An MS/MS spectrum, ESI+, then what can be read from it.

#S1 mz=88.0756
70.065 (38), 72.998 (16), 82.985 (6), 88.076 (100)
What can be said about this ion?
C4H10NO+; most likely C4H9NO as [M+H]+. No structure assigned. (p = 0.97). Retention 235 s.
Chance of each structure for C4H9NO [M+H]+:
  2-(1-Aziridinyl)ethanol, OCCN1CC1 0.26
  3-aminobut-3-en-2-ol, C=C(N)C(C)O 0.05
  (1-methylaziridin-2-yl)methanol, CN1CC1CO 0.05
  other 0.64
Assigned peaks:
  m/z 70.065 C4H8N+
  m/z 88.076 C4H10NO+ (precursor)

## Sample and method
Instrument: Q Exactive
Sample metadata: run type: pooled QC; method: positive mode, MS2
Title: "BeerOmics" Cold Spring Harbor metabolomics course
Keywords: beeromics, beer
